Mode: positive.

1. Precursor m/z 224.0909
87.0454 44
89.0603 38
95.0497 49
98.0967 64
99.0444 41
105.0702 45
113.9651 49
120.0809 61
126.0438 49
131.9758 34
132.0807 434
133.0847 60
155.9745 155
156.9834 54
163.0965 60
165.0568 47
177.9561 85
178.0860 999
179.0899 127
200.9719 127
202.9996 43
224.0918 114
Ion C11H14NO4+, likely [M+H]+ of C11H13NO4; structure open. Class: Carboxylic acids and derivatives. (p = 0.97). RT 0.6 min.
Peak assignments: 95.0497: C6H7O+ | 99.0444: C5H7O2+ | 105.0702: C8H9+ | 120.0809: C8H10N+ | 132.0807: C9H10N+ | 178.0860: C10H12NO2+ | 224.0918: C11H14NO4+ (precursor)
Possible structures for C11H13NO4 [M+H]+ (probability): 2-(carboxymethylamino)-3-phenylpropanoic acid, O=C(O)CNC(Cc1ccccc1)C(=O)O: 11% | something else: 89%

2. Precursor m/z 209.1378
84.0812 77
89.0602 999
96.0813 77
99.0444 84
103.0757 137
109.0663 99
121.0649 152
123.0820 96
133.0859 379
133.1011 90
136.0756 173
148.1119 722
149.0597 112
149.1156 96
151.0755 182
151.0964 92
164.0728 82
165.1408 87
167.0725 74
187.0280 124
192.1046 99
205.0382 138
Ion C9H21O5+, likely [M+H]+ of C9H20O5; structure open. (p = 0.91). RT 1.1 min.
Peak assignments: 89.0602: C4H9O2+ | 99.0444: C5H7O2+ | 103.0757: C5H11O2+ | 121.0649: C8H9O+ | 151.0964: C6H15O4+
Possible structures for C9H20O5 [M+H]+ (probability): COCCOCCOCCOCCO: 17% | 3-[2-[2-(2-hydroxyethoxy)ethoxy]ethoxy]propan-1-ol, OCCCOCCOCCOCCO (in silico): 4% | something else: 79%

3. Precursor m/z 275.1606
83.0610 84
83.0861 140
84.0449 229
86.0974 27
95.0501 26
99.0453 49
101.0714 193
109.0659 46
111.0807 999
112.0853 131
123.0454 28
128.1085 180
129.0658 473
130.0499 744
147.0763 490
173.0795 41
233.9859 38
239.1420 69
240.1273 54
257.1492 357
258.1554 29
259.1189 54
Ion C12H23N2O5+, likely [M+H]+ of C12H22N2O5; structure open. (p = 0.98). RT 1.5 min.
Peak assignments: 83.0610: C4H7N2+ | 83.0861: C6H11+ | 84.0449: C4H6NO+ | 101.0714: C4H9N2O+ | 111.0807: C7H11O+ | 129.0658: C5H9N2O2+ | 130.0499: C5H8NO3+ | 147.0763: C5H11N2O3+ | 257.1492: C12H21N2O4+
Possible structures for C12H22N2O5 [M+H]+ (probability): N(2)-(3-hydroxy-3-methylhexanoyl)-glutamine, CCCC(C)(O)CC(=O)NC(CCC(N)=O)C(=O)O: 30% | 5-amino-2-(3-hydroxyheptanoylamino)-5-oxopentanoic acid, CCCCC(O)CC(=O)NC(CCC(N)=O)C(=O)O (in silico): 3% | something else: 67%

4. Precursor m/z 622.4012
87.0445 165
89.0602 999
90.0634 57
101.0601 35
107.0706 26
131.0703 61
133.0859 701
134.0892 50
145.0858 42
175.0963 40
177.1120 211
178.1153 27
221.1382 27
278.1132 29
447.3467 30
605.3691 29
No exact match. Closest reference: dodecaethylene glycol, OCCOCCOCCOCCOCCOCCOCCOCCOCCOCCOCCOCCO ([M+NH4]+ 564.3590), shifted by +58.0419 (+C3H6O). (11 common, 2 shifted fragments) Formula C27H56O14, [M+NH4]+. The scaffold is a hypothesis. RT 2.7 min.
Peak assignments: 87.0445: C4H7O2+ | 89.0602: C4H9O2+ | 131.0703: C6H11O3+ | 145.0858: C7H13O3+ | 175.0963: C8H15O4+ | 177.1120: C8H17O4+ | 221.1382: C10H21O5+

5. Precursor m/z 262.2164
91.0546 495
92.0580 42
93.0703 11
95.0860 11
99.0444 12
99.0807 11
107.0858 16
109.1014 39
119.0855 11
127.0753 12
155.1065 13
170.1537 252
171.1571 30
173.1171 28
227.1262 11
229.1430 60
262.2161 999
Ion C17H28NO+, likely [M]+ of C17H28NO; structure open. (p = 0.91). RT 2.8 min.
Peak assignments: 91.0546: C7H7+ | 109.1014: C8H13+ | 170.1537: C10H20NO+ | 262.2161: C17H28NO+ (precursor)
Possible structures for C17H28NO [M]+ (probability): CC(=O)CCCCCC[N+](C)(C)Cc1ccccc1 (in silico): 20% | something else: 80%

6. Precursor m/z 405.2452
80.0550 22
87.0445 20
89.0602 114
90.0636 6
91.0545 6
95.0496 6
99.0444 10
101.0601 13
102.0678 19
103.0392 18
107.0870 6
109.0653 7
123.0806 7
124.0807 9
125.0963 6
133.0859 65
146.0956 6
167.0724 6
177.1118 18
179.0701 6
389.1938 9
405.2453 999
Ion C18H38NaO8+, likely [M+Na]+ of C18H38O8; structure open. This ion alone may not settle the call. (p = 0.91). RT 2.8 min.
Peak assignments: 87.0445: C4H7O2+ | 89.0602: C4H9O2+ | 91.0545: C7H7+ | 95.0496: C6H7O+ | 99.0444: C5H7O2+ | 101.0601: C5H9O2+ | 103.0392: C4H7O3+ | 109.0653: C7H9O+ | 123.0806: C8H11O+ | 125.0963: C8H13O+ | 177.1118: C8H17O4+ | 179.0701: C10H11O3+ | 405.2453: C18H38NaO8+ (precursor)

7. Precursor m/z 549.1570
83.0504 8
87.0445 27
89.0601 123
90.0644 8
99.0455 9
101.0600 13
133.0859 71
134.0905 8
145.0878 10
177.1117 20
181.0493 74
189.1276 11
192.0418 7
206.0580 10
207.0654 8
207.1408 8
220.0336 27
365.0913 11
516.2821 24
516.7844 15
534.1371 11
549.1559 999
Ion C24H30NaO13+, likely [M+Na]+ of C24H30O13; structure open. Class: Tannins. (p = 0.97). RT 2.9 min.
Peak assignments: 87.0445: C4H7O2+ | 89.0601: C4H9O2+ | 101.0600: C5H9O2+ | 177.1117: C8H17O4+ | 181.0493: C9H9O4+ | 189.1276: C13H17O+ | 207.0654: C11H11O4+ | 220.0336: C9H9NaO5+• | 549.1559: C24H30NaO13+ (precursor)

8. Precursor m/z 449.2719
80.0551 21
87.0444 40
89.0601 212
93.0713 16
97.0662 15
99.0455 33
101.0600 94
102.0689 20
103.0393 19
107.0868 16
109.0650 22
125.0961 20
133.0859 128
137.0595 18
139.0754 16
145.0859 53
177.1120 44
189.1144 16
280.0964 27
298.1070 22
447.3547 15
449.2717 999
Ion C20H42NaO9+, likely [M+Na]+ of C20H42O9; structure open. This ion alone may not settle the call. (p = 0.91). RT 3.0 min.
Peak assignments: 87.0444: C4H7O2+ | 89.0601: C4H9O2+ | 101.0600: C5H9O2+ | 103.0393: C4H7O3+ | 109.0650: C7H9O+ | 125.0961: C8H13O+ | 137.0595: C8H9O2+ | 139.0754: C8H11O2+ | 145.0859: C7H13O3+ | 177.1120: C8H17O4+ | 449.2717: C20H42NaO9+ (precursor)

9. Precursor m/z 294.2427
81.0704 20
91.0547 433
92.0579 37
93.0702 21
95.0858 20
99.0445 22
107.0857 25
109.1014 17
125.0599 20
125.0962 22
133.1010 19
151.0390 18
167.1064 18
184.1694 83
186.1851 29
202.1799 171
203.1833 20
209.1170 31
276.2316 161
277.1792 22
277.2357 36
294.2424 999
Composition C18H32NO2+; not identified further. (p = 0.99). RT 3.2 min.
Peak assignments: 81.0704: C6H9+ | 91.0547: C7H7+ | 93.0702: C7H9+ | 95.0858: C7H11+ | 99.0445: C5H7O2+ | 107.0857: C8H11+ | 125.0599: C7H9O2+ | 125.0962: C8H13O+ | 167.1064: C10H15O2+ | 184.1694: C11H22NO+ | 186.1851: C11H24NO+ | 202.1799: C11H24NO2+ | 276.2316: C18H30NO+ | 294.2424: C18H32NO2+ (precursor)

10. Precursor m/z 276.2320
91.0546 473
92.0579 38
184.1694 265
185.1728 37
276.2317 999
Ion C18H30NO+, likely [M]+ of C18H30NO; structure open. (p = 0.95). RT 3.2 min.
Peak assignments: 91.0546: C7H7+ | 184.1694: C11H22NO+ | 276.2317: C18H30NO+ (precursor)
Possible structures for C18H30NO [M]+ (probability): CC(=O)CCCCCCC[N+](C)(C)Cc1ccccc1 (in silico): 21% | something else: 79%

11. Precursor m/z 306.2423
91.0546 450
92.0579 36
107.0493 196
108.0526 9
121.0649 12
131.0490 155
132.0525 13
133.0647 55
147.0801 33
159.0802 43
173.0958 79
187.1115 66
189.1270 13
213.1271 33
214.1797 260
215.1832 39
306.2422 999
Ion C19H32NO2+, likely [M]+ of C19H32NO2; structure open. (p = 0.93). RT 3.3 min.
Peak assignments: 91.0546: C7H7+ | 107.0493: C7H7O+ | 131.0490: C9H7O+ | 133.0647: C9H9O+ | 147.0801: C10H11O+ | 159.0802: C11H11O+ | 214.1797: C12H24NO2+ | 306.2422: C19H32NO2+ (precursor)
Possible structures for C19H32NO2 [M]+ (probability): C[N+](C)(CCCCCCCCCC(=O)O)Cc1ccccc1 (in silico): 14% | something else: 86%

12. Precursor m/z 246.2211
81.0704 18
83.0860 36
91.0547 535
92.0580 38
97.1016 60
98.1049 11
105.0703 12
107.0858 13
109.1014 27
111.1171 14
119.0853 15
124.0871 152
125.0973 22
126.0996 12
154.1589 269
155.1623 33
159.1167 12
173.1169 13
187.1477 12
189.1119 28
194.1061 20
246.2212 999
Composition C17H28N+; not identified further. (p = 1.00). RT 3.9 min.
Peak assignments: 83.0860: C6H11+ | 91.0547: C7H7+ | 97.1016: C7H13+ | 109.1014: C8H13+ | 154.1589: C10H20N+ | 246.2212: C17H28N+ (precursor)
Possible structures (probability): C=CCCCCCC[N+](C)(C)Cc1ccccc1 as [M]+ (in silico): 15% | Gamfexine, CN(C)CCC(c1ccccc1)C1CCCCC1 as [M+H]+: 6% | something else: 79%

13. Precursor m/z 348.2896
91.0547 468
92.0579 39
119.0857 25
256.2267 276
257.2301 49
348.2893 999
Composition C22H38NO2+; not identified further. (p = 1.00). RT 4.2 min.
Peak assignments: 91.0547: C7H7+ | 119.0857: C9H11+ | 256.2267: C15H30NO2+ | 348.2893: C22H38NO2+ (precursor)

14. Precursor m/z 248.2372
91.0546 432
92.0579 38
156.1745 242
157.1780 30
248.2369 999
Composition C17H30N+; not identified further. (p = 1.00). RT 4.2 min.
Peak assignments: 91.0546: C7H7+ | 156.1745: C10H22N+ | 248.2369: C17H30N+ (precursor)

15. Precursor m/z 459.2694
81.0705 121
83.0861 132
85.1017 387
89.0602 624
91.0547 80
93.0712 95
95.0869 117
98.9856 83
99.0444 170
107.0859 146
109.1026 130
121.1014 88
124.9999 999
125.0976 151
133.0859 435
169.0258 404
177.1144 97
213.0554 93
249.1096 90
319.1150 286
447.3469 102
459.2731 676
Ion C20H44O9P+, likely [M+H]+ of C20H43O9P; structure open. (p = 0.95). RT 4.7 min.
Peak assignments: 81.0705: C6H9+ | 83.0861: C6H11+ | 85.1017: C6H13+ | 89.0602: C4H9O2+ | 91.0547: C7H7+ | 99.0444: C5H7O2+ | 107.0859: C8H11+ | 121.1014: C9H13+ | 124.9999: C2H6O4P+ | 169.0258: C4H10O5P+ | 319.1150: C10H24O9P+ | 459.2731: C20H44O9P+ (precursor)
Possible structures for C20H43O9P [M+H]+ (probability): CCCCCCCCCCOCCOCCOCCOCCOCCOP(=O)(O)O: 52% | something else: 48%

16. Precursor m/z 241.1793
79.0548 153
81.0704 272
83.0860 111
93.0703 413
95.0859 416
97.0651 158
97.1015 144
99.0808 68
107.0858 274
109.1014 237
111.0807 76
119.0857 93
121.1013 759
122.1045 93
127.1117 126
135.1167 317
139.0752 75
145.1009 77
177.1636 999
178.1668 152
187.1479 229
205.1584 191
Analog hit: Brassylic acid | O=C(O)CCCCCCCCCCCC(=O)O | [M+H-H2O]+ | delta +14.0157 | +CH2. 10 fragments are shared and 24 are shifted. That gives C14H25O3+. The scaffold is a hypothesis. RT 5.0 min.
Peak assignments: 79.0548: C6H7+ | 81.0704: C6H9+ | 83.0860: C6H11+ | 93.0703: C7H9+ | 95.0859: C7H11+ | 97.0651: C6H9O+ | 97.1015: C7H13+ | 99.0808: C6H11O+ | 107.0858: C8H11+ | 109.1014: C8H13+ | 111.0807: C7H11O+ | 119.0857: C9H11+ | 121.1013: C9H13+ | 135.1167: C10H15+ | 145.1009: C11H13+ | 177.1636: C13H21+ | 187.1479: C14H19+ | 205.1584: C14H21O+

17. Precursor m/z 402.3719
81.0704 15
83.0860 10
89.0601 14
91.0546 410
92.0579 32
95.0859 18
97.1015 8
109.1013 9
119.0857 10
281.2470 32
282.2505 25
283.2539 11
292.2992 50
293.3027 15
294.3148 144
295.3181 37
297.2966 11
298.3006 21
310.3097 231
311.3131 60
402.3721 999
Composition C27H48NO+; not identified further. (p = 0.95). RT 5.2 min.
Peak assignments: 91.0546: C7H7+ | 95.0859: C7H11+ | 292.2992: C20H38N+ | 294.3148: C20H40N+ | 310.3097: C20H40NO+ | 402.3721: C27H48NO+ (precursor)
Possible structures for C27H48NO [M]+ (probability): benzyl-[(12R)-12-hydroxyoctadec-9-enyl]-dimethylazanium, CCCCCCC(O)CC=CCCCCCCCC[N+](C)(C)Cc1ccccc1: 10% | something else: 90%

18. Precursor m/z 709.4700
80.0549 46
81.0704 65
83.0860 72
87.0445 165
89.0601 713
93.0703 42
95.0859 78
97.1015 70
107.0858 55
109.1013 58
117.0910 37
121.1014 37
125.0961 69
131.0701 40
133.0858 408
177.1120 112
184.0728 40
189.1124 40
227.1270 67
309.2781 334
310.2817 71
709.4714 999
Ion C34H70NaO13+, likely [M+Na]+ of C34H70O13; structure open. This ion alone may not settle the call. (p = 0.91). RT 5.2 min.
Peak assignments: 81.0704: C6H9+ | 83.0860: C6H11+ | 87.0445: C4H7O2+ | 89.0601: C4H9O2+ | 93.0703: C7H9+ | 95.0859: C7H11+ | 97.1015: C7H13+ | 107.0858: C8H11+ | 109.1013: C8H13+ | 117.0910: C6H13O2+ | 121.1014: C9H13+ | 125.0961: C8H13O+ | 131.0701: C6H11O3+ | 177.1120: C8H17O4+ | 189.1124: C9H17O4+ | 227.1270: C12H19O4+ | 309.2781: C20H37O2+ | 709.4714: C34H70NaO13+ (precursor)

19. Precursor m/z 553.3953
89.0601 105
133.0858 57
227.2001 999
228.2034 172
Composition C28H57O10+; not identified further. (p = 0.99). RT 5.4 min.
Peak assignments: 89.0601: C4H9O2+ | 227.2001: C14H27O2+

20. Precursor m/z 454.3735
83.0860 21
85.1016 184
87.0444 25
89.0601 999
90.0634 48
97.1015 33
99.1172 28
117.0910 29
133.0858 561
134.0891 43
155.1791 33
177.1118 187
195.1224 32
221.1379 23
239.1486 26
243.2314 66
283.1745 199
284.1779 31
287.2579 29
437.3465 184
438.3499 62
Ion C23H52NO7+, likely [M+NH4]+ of C23H48O7; structure open. Class: Organooxygen compounds. (p = 0.94). RT 5.4 min.
Peak assignments: 85.1016: C6H13+ | 89.0601: C4H9O2+ | 177.1118: C8H17O4+ | 243.2314: C15H31O2+ | 283.1745: C12H27O7+ | 437.3465: C23H49O7+
Possible structures for C23H48O7 [M+NH4]+ (probability): CCCCCCCCCCCOCCOCCOCCOCCOCCOCCO: 13% | CCCCCCCCCC(C)OCCOCCOCCOCCOCCOCCO (in silico): 11% | CCCCCCC(CCCC)OCCOCCOCCOCCOCCOCCO: 3% | CCCCCCCCC(CC)OCCOCCOCCOCCOCCOCCO (in silico): 3% | something else: 70%

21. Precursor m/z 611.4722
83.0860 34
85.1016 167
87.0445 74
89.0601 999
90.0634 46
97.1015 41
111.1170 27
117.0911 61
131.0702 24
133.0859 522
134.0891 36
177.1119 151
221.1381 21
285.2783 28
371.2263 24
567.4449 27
Composition C32H67O10+; not identified further. (p = 0.94). RT 5.7 min.
Peak assignments: 85.1016: C6H13+ | 87.0445: C4H7O2+ | 89.0601: C4H9O2+ | 97.1015: C7H13+ | 117.0911: C6H13O2+ | 177.1119: C8H17O4+

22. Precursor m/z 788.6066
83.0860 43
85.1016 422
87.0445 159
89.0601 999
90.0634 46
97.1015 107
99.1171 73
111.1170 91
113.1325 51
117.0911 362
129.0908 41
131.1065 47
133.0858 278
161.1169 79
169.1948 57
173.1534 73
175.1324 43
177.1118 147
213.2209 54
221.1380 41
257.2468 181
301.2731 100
Ion C40H86NO13+, likely [M+NH4]+ of C40H82O13; structure open. (p = 0.93). RT 5.8 min.
Peak assignments: 83.0860: C6H11+ | 85.1016: C6H13+ | 87.0445: C4H7O2+ | 89.0601: C4H9O2+ | 97.1015: C7H13+ | 99.1171: C7H15+ | 111.1170: C8H15+ | 113.1325: C8H17+ | 117.0911: C6H13O2+ | 129.0908: C7H13O2+ | 131.1065: C7H15O2+ | 161.1169: C8H17O3+ | 169.1948: C12H25+ | 173.1534: C10H21O2+ | 175.1324: C9H19O3+ | 177.1118: C8H17O4+ | 213.2209: C14H29O+ | 221.1380: C10H21O5+ | 257.2468: C16H33O2+ | 301.2731: C18H37O3+

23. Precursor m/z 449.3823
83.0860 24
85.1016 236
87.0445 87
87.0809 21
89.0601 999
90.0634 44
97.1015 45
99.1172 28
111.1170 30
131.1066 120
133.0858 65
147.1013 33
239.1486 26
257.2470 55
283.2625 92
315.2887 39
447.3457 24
Ion C25H53O6+, likely [M+H]+ of C25H52O6; structure open. (p = 0.89). RT 5.8 min.
Peak assignments: 85.1016: C6H13+ | 87.0445: C4H7O2+ | 97.1015: C7H13+ | 131.1066: C7H15O2+ | 257.2470: C16H33O2+

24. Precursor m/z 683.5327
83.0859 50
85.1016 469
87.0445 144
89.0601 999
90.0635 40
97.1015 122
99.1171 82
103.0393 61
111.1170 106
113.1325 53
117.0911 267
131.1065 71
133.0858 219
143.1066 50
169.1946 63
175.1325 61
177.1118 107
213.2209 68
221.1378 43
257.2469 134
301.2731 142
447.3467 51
Ion C36H75O11+, likely [M+H]+ of C36H74O11; structure open. (p = 0.94). RT 5.9 min.
Peak assignments: 83.0859: C6H11+ | 85.1016: C6H13+ | 87.0445: C4H7O2+ | 89.0601: C4H9O2+ | 97.1015: C7H13+ | 99.1171: C7H15+ | 103.0393: C4H7O3+ | 111.1170: C8H15+ | 113.1325: C8H17+ | 117.0911: C6H13O2+ | 131.1065: C7H15O2+ | 143.1066: C8H15O2+ | 169.1946: C12H25+ | 175.1325: C9H19O3+ | 177.1118: C8H17O4+ | 213.2209: C14H29O+ | 221.1378: C10H21O5+ | 257.2469: C16H33O2+ | 301.2731: C18H37O3+
Possible structures for C36H74O11 [M+H]+ (probability): CCCCCCCCCCCCOCCOCCOCCOCCOCCOCCOCCOCCOCCOCCOCCCC: 7% | CCCCCCCCCCCCCCCCOCCOCCOCCOCCOCCOCCOCCOCCOCCOCCO: 4% | CCCCCCCCCCCCOCCOCC(C)OCC(C)OCC(C)OCC(C)OCCOCCOCCOCCOCCO (in silico): 4% | CCCCCCCCCCCCOCC(C)OCC(C)OCC(C)OCC(C)OCCOCCOCCOCCOCCOCCO: 3% | something else: 82%

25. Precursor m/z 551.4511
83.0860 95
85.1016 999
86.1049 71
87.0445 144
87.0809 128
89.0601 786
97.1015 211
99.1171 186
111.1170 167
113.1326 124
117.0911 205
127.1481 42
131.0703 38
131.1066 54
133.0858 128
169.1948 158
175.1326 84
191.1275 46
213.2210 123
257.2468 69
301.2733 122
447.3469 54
Ion C30H63O8+, likely [M+H]+ of C30H62O8; structure open. Class: Organooxygen compounds. (p = 0.99). RT 5.9 min.
Peak assignments: 83.0860: C6H11+ | 85.1016: C6H13+ | 87.0445: C4H7O2+ | 87.0809: C5H11O+ | 97.1015: C7H13+ | 99.1171: C7H15+ | 111.1170: C8H15+ | 113.1326: C8H17+ | 117.0911: C6H13O2+ | 127.1481: C9H19+ | 131.1066: C7H15O2+ | 169.1948: C12H25+ | 175.1326: C9H19O3+ | 191.1275: C9H19O4+ | 213.2210: C14H29O+ | 257.2468: C16H33O2+ | 301.2733: C18H37O3+

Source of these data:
Listed for the study as a whole: Homo sapiens, environmental samples
MS platform: Orbitrap (Q-Exactive)
Preparation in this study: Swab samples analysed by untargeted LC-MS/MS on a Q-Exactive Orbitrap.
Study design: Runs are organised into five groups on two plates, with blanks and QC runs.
Material: swab
